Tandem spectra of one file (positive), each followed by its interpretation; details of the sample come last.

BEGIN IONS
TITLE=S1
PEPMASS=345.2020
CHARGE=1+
72.081 100 C4H10N+
86.097 47 C5H12N+
115.039 16 C5H7O3+
132.102 8 C6H14NO2+
168.102 7 C9H14NO2+
186.112 36 C9H16NO3+
200.128 9 C10H18NO3+
214.107 5 C10H16NO4+
327.098 7
END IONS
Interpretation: C16H29N2O6+; most likely C16H28N2O6 as [M+H]+. No structure assigned. Likely class: Carboxylic acids and derivatives. Estimated probability 1.00. Retention 2.9 min.

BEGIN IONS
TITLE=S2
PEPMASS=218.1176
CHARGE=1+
80.050 7 C5H6N+
91.054 5 C7H7+
105.070 100 C8H9+
120.081 7 C8H10N+ (C5H6O2 lost)
121.065 48 C8H9O+ (C5H7NO lost)
172.076 6 C11H10NO+ (C2H6O lost)
188.107 9 C12H14NO+ (CH2O lost)
190.086 5 C11H12NO2+ (C2H4 lost)
200.071 5
200.107 18 C13H14NO+ (H2O lost)
218.118 16 C13H16NO2+ precursor
END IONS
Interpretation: The ion is C13H16NO2+. Estimated probability 1.00. Retention 2.9 min.

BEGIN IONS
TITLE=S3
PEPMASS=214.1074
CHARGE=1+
55.055 8 C4H7+
72.081 100 C4H10N+
87.044 8 C4H7O2+
114.055 6 C5H8NO2+
115.039 20 C5H7O3+ (C5H9NO lost)
168.102 12 C9H14NO2+ (CH2O2 lost)
186.092 6
186.113 4 C9H16NO3+ (CO lost)
END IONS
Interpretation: The ion is C10H16NO4+. Likely class: Carboxylic acids and derivatives. Estimated probability 1.00. Retention 2.9 min.

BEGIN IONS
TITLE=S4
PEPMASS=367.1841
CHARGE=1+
140.068 14 C5H11NNaO2+
154.084 15 C6H13NNaO2+
155.031 13 C5H8NaO4+
236.089 5
253.152 56 C11H22N2NaO3+
254.100 75 C10H17NNaO5+
268.115 26 C11H19NNaO5+ (C5H9NO lost)
367.183 100 C16H28N2NaO6+ precursor
END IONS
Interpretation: C16H28N2NaO6+; most likely C16H28N2O6 as [M+Na]+. No structure assigned. Likely class: Carboxylic acids and derivatives. Estimated probability 0.98. Retention 2.9 min.
Chance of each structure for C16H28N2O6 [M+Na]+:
0.07 CC(C)CC(NC(=O)CCCC(=O)O)C(=O)NC(C(=O)O)C(C)C (in silico)
0.03 CC(C)CC(NC(=O)C(NC(=O)CCCC(=O)O)C(C)C)C(=O)O (in silico)
0.90 none of these

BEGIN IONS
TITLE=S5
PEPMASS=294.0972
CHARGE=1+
101.024 23 C4H5O3+
101.060 31 C5H9O2+
120.081 97 C8H10N+
166.087 27 C9H12NO2+
168.065 13 C8H10NO3+
174.091 20 C11H12NO+
184.075 13 C12H10NO+
188.107 10 C12H14NO+
202.086 100 C12H12NO2+ (C2H4O4 lost)
218.907 39
230.082 34 C13H12NO3+ (CH2O2 + H2O lost)
230.116 20
248.126 62
276.123 19
END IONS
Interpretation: C14H16NO6+; most likely C14H15NO6 as [M+H]+. No structure assigned. Likely class: Carboxylic acids and derivatives. Estimated probability 0.95. Retention 2.9 min.
Chance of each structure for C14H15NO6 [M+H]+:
0.19 O=C(O)CCC(=O)C(=O)NC(Cc1ccccc1)C(=O)O (in silico)
0.03 O=C(CCC(=O)C(=O)O)NC(Cc1ccccc1)C(=O)O (in silico)
0.78 none of these

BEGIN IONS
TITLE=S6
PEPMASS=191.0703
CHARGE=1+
117.070 42 C9H9+ (C2H2O3 lost)
145.065 100 C10H9O+ (CH2O2 lost)
173.060 33 C11H9O2+ (H2O lost)
191.070 7 C11H11O3+ precursor
END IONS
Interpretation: The ion is C11H11O3+. Estimated probability 1.00. Retention 2.9 min.

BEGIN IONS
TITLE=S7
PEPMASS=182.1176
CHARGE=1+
57.034 19 C3H5O+
108.081 7 C7H10N+ (C3H6O2 lost)
136.076 8 C8H10NO+ (C2H6O lost)
164.073 6
164.107 100 C10H14NO+ (H2O lost)
182.118 10 C10H16NO2+ precursor
END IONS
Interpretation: The ion is C10H16NO2+. Estimated probability 0.99. Retention 2.9 min.

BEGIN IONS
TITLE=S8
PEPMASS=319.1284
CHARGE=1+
87.045 7
115.039 12 C5H7O3+
130.065 44 C9H8N+
132.081 6 C9H10N+
144.081 7 C10H10N+
146.060 41 C9H8NO+
159.092 42 C10H11N2+
170.060 6 C11H8NO+
188.071 100 C11H10NO2+
220.274 7
229.105 5
255.112 22 C15H15N2O2+ (CH2O2 + H2O lost)
273.124 12 C15H17N2O3+ (CH2O2 lost)
END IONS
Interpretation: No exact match. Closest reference: a known compound, CCC(=O)NC(Cc1c[nH]c2ccccc12)C(=O)O ([M+H]+ 261.1234), shifted by +58.0055 (+C2H2O2). 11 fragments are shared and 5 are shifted. Ion C16H19N2O5+, neutral C16H18N2O5. Treat the relationship as a lead only. Retention 2.9 min.

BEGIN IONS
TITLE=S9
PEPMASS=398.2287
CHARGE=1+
55.055 4 C4H7+
70.066 29 C4H8N+
72.081 100 C4H10N+
86.097 5 C5H12N+
116.071 96 C5H10NO2+
156.102 6 C8H14NO2+
END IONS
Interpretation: C19H32N3O6+; most likely C19H31N3O6 as [M+H]+. No structure assigned. Likely class: Carboxylic acids and derivatives. Estimated probability 0.99. Retention 2.9 min.

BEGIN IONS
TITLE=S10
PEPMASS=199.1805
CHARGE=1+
69.071 10 C5H9+
72.045 6 C3H6NO+
74.097 96 C4H12N+
83.086 5 C6H11+
86.097 45 C5H12N+
98.097 6 C6H12N+
100.076 32 C5H10NO+ (C6H13N lost)
143.085 7
154.159 100 C10H20N+ (CH3NO lost)
171.080 12
199.180 46 C11H23N2O+ precursor
END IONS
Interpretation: The ion is C11H23N2O+. May be an in-source fragment. Estimated probability 0.98. Retention 2.9 min.

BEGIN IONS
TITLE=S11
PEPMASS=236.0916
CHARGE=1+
105.070 100 C8H9+
114.055 4 C5H8NO2+
120.081 68 C8H10N+
190.086 10 C11H12NO2+ (CH2O2 lost)
218.118 34
236.090 14 C12H14NO4+ precursor
END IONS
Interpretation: C12H14NO4+; most likely C12H13NO4 as [M+H]+. No structure assigned. Estimated probability 0.94. Retention 2.9 min.

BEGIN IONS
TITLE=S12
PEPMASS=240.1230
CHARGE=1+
69.070 24 C5H9+
80.050 34 C5H6N+
94.065 11 C6H8N+
120.044 29 C7H6NO+
126.055 42 C6H8NO2+
136.112 59 C9H14N+
138.055 70 C7H8NO2+
154.050 84 C7H8NO3+ (C5H10O lost)
166.050 30 C8H8NO3+ (C4H10O lost)
182.118 100 C10H16NO2+ (C2H2O2 lost)
194.118 61 C11H16NO2+ (CH2O2 lost)
221.071 14
222.112 64 C12H16NO3+ (H2O lost)
240.123 42 C12H18NO4+ precursor
END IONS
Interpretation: C12H18NO4+; most likely C12H17NO4 as [M+H]+. No structure assigned. Estimated probability 0.95. Retention 2.9 min.

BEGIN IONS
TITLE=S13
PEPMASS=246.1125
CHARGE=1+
80.050 8 C5H6N+
93.070 6 C7H9+
107.049 7 C7H7O+
121.065 100 C8H9O+
133.065 8 C9H9O+
188.107 7 C12H14NO+ (C2H2O2 lost)
200.107 42 C13H14NO+ (CH2O2 lost)
228.102 52 C14H14NO2+ (H2O lost)
246.112 5 C14H16NO3+ precursor
END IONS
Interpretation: The ion is C14H16NO3+. Estimated probability 1.00. Retention 2.9 min.

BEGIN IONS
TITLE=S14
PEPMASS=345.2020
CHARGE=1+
72.081 100 C4H10N+
86.097 64 C5H12N+
114.055 5 C5H8NO2+
115.039 17 C5H7O3+
132.102 7 C6H14NO2+
168.102 9 C9H14NO2+
182.118 5 C10H16NO2+
186.112 38 C9H16NO3+
200.128 7 C10H18NO3+
214.107 7 C10H16NO4+
299.103 8
309.086 11
327.097 20
END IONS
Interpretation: C16H29N2O6+; most likely C16H28N2O6 as [M+H]+. No structure assigned. Likely class: Carboxylic acids and derivatives. Estimated probability 0.98. Retention 2.9 min.

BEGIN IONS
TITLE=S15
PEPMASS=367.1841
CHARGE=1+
74.097 9 C4H12N+
140.067 18 C5H11NNaO2+
154.084 15 C6H13NNaO2+
155.032 11 C5H8NaO4+
185.071 14 C11H9N2O+
213.066 54
221.947 16
224.082 81
230.137 6 C9H21NNaO4+
252.077 25
253.152 52 C11H22N2NaO3+
254.100 100 C10H17NNaO5+
268.115 19
367.184 67 C16H28N2NaO6+ precursor
END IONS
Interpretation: C16H28N2NaO6+; most likely C16H28N2O6 as [M+Na]+. No structure assigned. Likely class: Carboxylic acids and derivatives. This ion alone may not settle the call. Estimated probability 0.93. Retention 3.0 min.

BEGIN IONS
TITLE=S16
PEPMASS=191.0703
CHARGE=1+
91.055 8 C7H7+
117.070 62 C9H9+ (C2H2O3 lost)
120.081 7
121.084 21
139.982 7
145.065 100 C10H9O+ (CH2O2 lost)
145.101 14
163.076 7 C10H11O2+ (CO lost)
163.112 6
167.977 9
173.043 6
173.060 41 C11H9O2+ (H2O lost)
173.096 97
191.070 29 C11H11O3+ precursor
END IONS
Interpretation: The ion is C11H11O3+. May be an in-source fragment. Estimated probability 1.00. Retention 3.0 min.

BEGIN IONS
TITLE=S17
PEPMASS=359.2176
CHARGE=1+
69.070 4 C5H9+
72.081 8 C4H10N+
86.097 100 C5H12N+
115.039 7 C5H7O3+
132.102 15 C6H14NO2+
154.086 5 C8H12NO2+
182.081 7 C9H12NO3+
200.094 4
200.128 23 C10H18NO3+
END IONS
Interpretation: C17H31N2O6+; most likely C17H30N2O6 as [M+H]+. No structure assigned. Likely class: Carboxylic acids and derivatives. Estimated probability 0.98. Retention 3.0 min.
Chance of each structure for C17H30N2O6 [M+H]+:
0.12 CCC(C)C(NC(=O)C(NC(=O)CCCC(=O)O)C(C)CC)C(=O)O (in silico)
0.88 none of these

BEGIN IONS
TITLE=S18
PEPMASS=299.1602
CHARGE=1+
69.070 18 C5H9+
114.055 100 C5H8NO2+
182.118 85 C10H16NO2+
210.112 7 C11H16NO3+ (C3H7NO2 lost)
END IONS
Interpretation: Tentative composition C14H23N2O5+. Likely class: Carboxylic acids and derivatives. Estimated probability 0.66. Retention 3.0 min.

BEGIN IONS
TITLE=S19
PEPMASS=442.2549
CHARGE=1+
69.070 6 C5H9+
70.066 10 C4H8N+
72.081 42 C4H10N+
86.097 100 C5H12N+
116.071 50 C5H10NO2+
186.113 24 C9H16NO3+
205.134 5 C12H17N2O+
214.107 20 C10H16NO4+
229.155 11 C11H21N2O3+
233.129 9 C13H17N2O2+
END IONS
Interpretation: C21H36N3O7+; most likely C21H35N3O7 as [M+H]+. No structure assigned. Likely class: Carboxylic acids and derivatives. Estimated probability 0.97. Retention 3.0 min.

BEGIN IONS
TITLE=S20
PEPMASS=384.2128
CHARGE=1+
72.081 61 C4H10N+
74.097 5 C4H12N+
86.097 100 C5H12N+
98.060 4 C5H8NO+
126.055 43 C6H8NO2+
132.102 38 C6H14NO2+
144.065 25 C6H10NO3+
154.050 41 C7H8NO3+
182.096 6 C13H12N+
207.113 9 C11H15N2O2+
223.217 11 C14H27N2+
225.123 90 C11H17N2O3+
228.102 6
339.134 5
END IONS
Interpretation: The ion is C18H30N3O6+. Estimated probability 0.94. Retention 3.0 min.

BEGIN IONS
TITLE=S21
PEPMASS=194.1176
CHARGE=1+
69.070 9 C5H9+
82.066 15 C5H8N+
94.066 10 C6H8N+
106.066 8 C7H8N+ (C4H8O2 lost)
108.045 10 C6H6NO+ (C5H10O lost)
134.096 42 C9H12N+ (C2H4O2 lost)
138.055 49 C7H8NO2+ (C4H8 lost)
148.112 100 C10H14N+ (CH2O2 lost)
162.091 38 C10H12NO+ (CH4O lost)
166.087 7 C9H12NO2+ (C2H4 lost)
166.123 12 C10H16NO+ (CO lost)
176.071 31
176.107 23 C11H14NO+ (H2O lost)
194.117 98 C11H16NO2+ precursor
END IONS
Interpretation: The ion is C11H16NO2+. Estimated probability 0.99. Retention 3.0 min.

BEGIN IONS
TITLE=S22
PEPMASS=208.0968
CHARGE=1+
124.076 24 C7H10NO+ (C4H4O2 lost)
162.090 4
166.086 100 C9H12NO2+ (C2H2O lost)
180.102 6 C10H14NO2+ (CO lost)
190.086 5 C11H12NO2+ (H2O lost)
208.097 25 C11H14NO3+ precursor
END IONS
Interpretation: C11H14NO3+; most likely C11H13NO3 as [M+H]+. No structure assigned. Estimated probability 0.94. Retention 3.0 min.

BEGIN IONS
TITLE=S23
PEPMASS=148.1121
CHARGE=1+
91.055 6 C7H7+ (C3H7N lost)
92.057 5
100.025 7
105.070 7 C8H9+ (C2H5N lost)
107.086 7 C8H11+ (C2H3N lost)
117.070 18 C9H9+ (CH5N lost)
118.035 6
120.081 12 C8H10N+ (C2H4 lost)
120.090 7
130.029 9
131.086 8 C10H11+ (NH3 lost)
133.089 18
146.096 5
148.112 100 C10H14N+ precursor
END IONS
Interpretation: The ion is C10H14N+. Estimated probability 0.99. Retention 3.0 min.

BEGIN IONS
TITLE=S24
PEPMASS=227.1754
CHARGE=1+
72.045 5 C3H6NO+
86.097 100 C5H12N+
114.092 15 C6H12NO+
154.159 14 C10H20N+ (C2H3NO2 lost)
182.154 24 C11H20NO+ (CH3NO lost)
199.180 9 C11H23N2O+ (CO lost)
227.175 32 C12H23N2O2+ precursor
END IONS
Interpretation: The ion is C12H23N2O2+. Likely class: Carboxylic acids and derivatives. Estimated probability 1.00. Retention 3.0 min.

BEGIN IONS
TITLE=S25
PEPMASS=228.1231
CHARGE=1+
57.071 5 C4H9+
69.070 11 C5H9+
70.066 4 C4H8N+
86.097 100 C5H12N+
87.045 8 C4H7O2+
114.055 16 C5H8NO2+
115.039 21 C5H7O3+
116.071 7 C5H10NO2+
182.118 11 C10H16NO2+ (CH2O2 lost)
200.129 4 C10H18NO3+ (CO lost)
END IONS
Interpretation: The ion is C11H18NO4+. Likely class: Carboxylic acids and derivatives. Estimated probability 1.00. Retention 3.1 min.

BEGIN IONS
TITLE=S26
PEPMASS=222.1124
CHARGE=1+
67.055 8 C5H7+
82.066 51 C5H8N+
94.066 22 C6H8N+
95.050 9 C6H7O+
110.060 48 C6H8NO+
113.060 17 C6H9O2+
138.055 100 C7H8NO2+ (C5H8O lost)
148.112 35 C10H14N+ (C2H2O3 lost)
176.107 6 C11H14NO+ (CH2O2 lost)
194.118 90 C11H16NO2+ (CO lost)
204.101 4 C12H14NO2+ (H2O lost)
222.112 9 C12H16NO3+ precursor
END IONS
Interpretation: C12H16NO3+; most likely C12H15NO3 as [M+H]+. No structure assigned. Estimated probability 0.80. Retention 3.1 min.
Chance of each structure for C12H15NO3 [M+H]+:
0.31 CCC(C)C1C(=O)OCc2ccc(C=O)n21
0.03 Cc1ccc(C=O)n1C1C(=O)OC(C)C1C (in silico)
0.66 none of these

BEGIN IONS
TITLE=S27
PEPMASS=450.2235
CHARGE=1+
69.071 5 C5H9+
74.097 7 C4H12N+
86.097 100 C5H12N+
115.040 5 C5H7O3+
120.081 61 C8H10N+
189.123 15 C8H17N2O3+
216.103 5 C13H14NO2+
225.860 4
234.112 13 C13H16NO3+
262.108 13 C14H16NO4+
337.135 5
450.221 4 C22H32N3O7+ precursor
END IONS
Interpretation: C22H32N3O7+; most likely C22H31N3O7 as [M+H]+. No structure assigned. Likely class: Polypeptides. Estimated probability 0.96. Retention 3.1 min.

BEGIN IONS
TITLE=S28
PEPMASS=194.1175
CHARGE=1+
82.066 24 C5H8N+
94.066 17 C6H8N+
110.060 7 C6H8NO+ (C5H8O lost)
113.060 6 C6H9O2+ (C5H7N lost)
138.055 85 C7H8NO2+ (C4H8 lost)
148.112 24 C10H14N+ (CH2O2 lost)
194.117 100 C11H16NO2+ precursor
END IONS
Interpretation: The ion is C11H16NO2+. May be an in-source fragment. Estimated probability 1.00. Retention 3.1 min.

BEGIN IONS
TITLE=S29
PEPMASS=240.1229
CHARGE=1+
67.055 6 C5H7+
82.066 48 C5H8N+
94.066 25 C6H8N+
95.050 10 C6H7O+
110.060 47 C6H8NO+
113.060 15 C6H9O2+
120.081 4 C8H10N+
126.055 5 C6H8NO2+
138.055 100 C7H8NO2+
148.112 34 C10H14N+ (C2H4O4 lost)
176.107 5 C11H14NO+ (CH2O2 + H2O lost)
194.117 71 C11H16NO2+ (CH2O2 lost)
END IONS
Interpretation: C12H18NO4+; most likely C12H17NO4 as [M+H]+. No structure assigned. Estimated probability 0.95. Retention 3.1 min.

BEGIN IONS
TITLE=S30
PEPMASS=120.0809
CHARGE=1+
65.039 2 C5H5+ (C3H5N lost)
91.055 4 C7H7+ (CH3N lost)
92.050 3 C6H6N+ (C2H4 lost)
92.057 2
93.070 12 C7H9+ (HCN lost)
95.050 2
103.055 42 C8H7+ (NH3 lost)
110.060 3
120.081 100 C8H10N+ precursor
END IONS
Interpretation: The ion is C8H10N+. Estimated probability 1.00. May be an in-source fragment of S27. Retention 3.1 min.

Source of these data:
Organisms in the study include: Botrytis cinerea, Bacillus subtilis
Instrument: Q Exactive HF
Study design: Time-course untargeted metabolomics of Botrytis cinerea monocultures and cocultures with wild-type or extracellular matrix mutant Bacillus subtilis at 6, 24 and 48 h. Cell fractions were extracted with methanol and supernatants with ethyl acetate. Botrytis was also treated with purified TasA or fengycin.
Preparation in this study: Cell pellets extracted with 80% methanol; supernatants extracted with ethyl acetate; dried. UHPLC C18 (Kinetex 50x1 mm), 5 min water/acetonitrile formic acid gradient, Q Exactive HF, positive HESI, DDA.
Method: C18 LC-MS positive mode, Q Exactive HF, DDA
Study: Botrytis-Bacillus - Interaction
